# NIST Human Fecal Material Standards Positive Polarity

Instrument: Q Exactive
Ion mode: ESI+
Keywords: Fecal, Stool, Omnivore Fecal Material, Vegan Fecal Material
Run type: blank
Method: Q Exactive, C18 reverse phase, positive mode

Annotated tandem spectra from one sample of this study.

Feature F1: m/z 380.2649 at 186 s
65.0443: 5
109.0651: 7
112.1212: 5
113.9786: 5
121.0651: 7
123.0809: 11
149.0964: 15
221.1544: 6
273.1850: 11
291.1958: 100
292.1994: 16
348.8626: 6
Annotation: Likely formula C18H34O7 ([M+NH4]+, ion C18H38NO7+). (p = 0.92).
Peak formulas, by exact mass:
m/z 109.0651 C7H9O+
m/z 121.0651 C8H9O+
m/z 123.0809 C8H11O+
m/z 149.0964 C10H13O+
m/z 291.1958 C18H27O3+ loss of H11NO4

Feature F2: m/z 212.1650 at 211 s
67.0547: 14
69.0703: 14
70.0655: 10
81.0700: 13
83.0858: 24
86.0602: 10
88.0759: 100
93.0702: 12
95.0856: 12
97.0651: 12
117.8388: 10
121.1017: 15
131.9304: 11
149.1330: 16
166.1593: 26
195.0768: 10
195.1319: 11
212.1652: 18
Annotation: Composition C12H22NO2+; not identified further. (p = 0.93).
Peak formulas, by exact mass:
m/z 67.0547 C5H7+
m/z 69.0703 C5H9+
m/z 70.0655 C4H8N+
m/z 81.0700 C6H9+
m/z 83.0858 C6H11+
m/z 86.0602 C4H8NO+
m/z 88.0759 C4H10NO+
m/z 93.0702 C7H9+
m/z 95.0856 C7H11+
m/z 97.0651 C6H9O+
m/z 121.1017 C9H13+ loss of C3H9NO2
m/z 149.1330 C11H17+ loss of CH5NO2
m/z 166.1593 C11H20N+ loss of CH2O2
m/z 212.1652 precursor
Candidates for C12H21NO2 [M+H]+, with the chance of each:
azacyclotridecane-2,13-dione, O=C1CCCCCCCCCCC(=O)N1, p=0.16
1-morpholin-4-yloct-7-en-1-one, C=CCCCCCC(=O)N1CCOCC1, p=0.06
N-(2-methylprop-2-enoyl)octanamide, C=C(C)C(=O)NC(=O)CCCCCCC, p=0.04
none of these, p=0.74

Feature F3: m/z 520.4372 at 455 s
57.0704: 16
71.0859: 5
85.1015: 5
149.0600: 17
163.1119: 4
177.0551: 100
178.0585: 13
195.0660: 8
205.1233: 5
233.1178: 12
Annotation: Likely formula C32H54O4 ([M+NH4]+, ion C32H58NO4+). (p = 0.96).
Peak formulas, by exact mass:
m/z 57.0704 C4H9+
m/z 71.0859 C5H11+
m/z 85.1015 C6H13+
m/z 149.0600 C9H9O2+
m/z 163.1119 C11H15O+
m/z 177.0551 C10H9O3+
m/z 195.0660 C10H11O4+
m/z 205.1233 C13H17O2+
m/z 233.1178 C14H17O3+

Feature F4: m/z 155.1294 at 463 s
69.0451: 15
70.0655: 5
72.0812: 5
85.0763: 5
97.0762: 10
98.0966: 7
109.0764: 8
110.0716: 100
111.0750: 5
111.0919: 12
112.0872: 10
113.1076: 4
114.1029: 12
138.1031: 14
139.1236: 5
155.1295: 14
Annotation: Composition C7H15N4+; not identified further. (p = 1.00).
Peak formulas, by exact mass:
m/z 69.0451 C3H5N2+ loss of C4H10N2
m/z 70.0655 C4H8N+ loss of C3H7N3
m/z 72.0812 C4H10N+ loss of C3H5N3
m/z 85.0763 C4H9N2+ loss of C3H6N2
m/z 97.0762 C5H9N2+ loss of C2H6N2
m/z 98.0966 C6H12N+ loss of CH3N3
m/z 109.0764 C6H9N2+ loss of CH6N2
m/z 110.0716 C5H8N3+ loss of C2H7N
m/z 111.0919 C6H11N2+ loss of CH4N2
m/z 112.0872 C5H10N3+ loss of C2H5N
m/z 113.1076 C6H13N2+ loss of CH2N2
m/z 114.1029 C5H12N3+ loss of C2H3N
m/z 138.1031 C7H12N3+ loss of NH3
m/z 155.1295 precursor
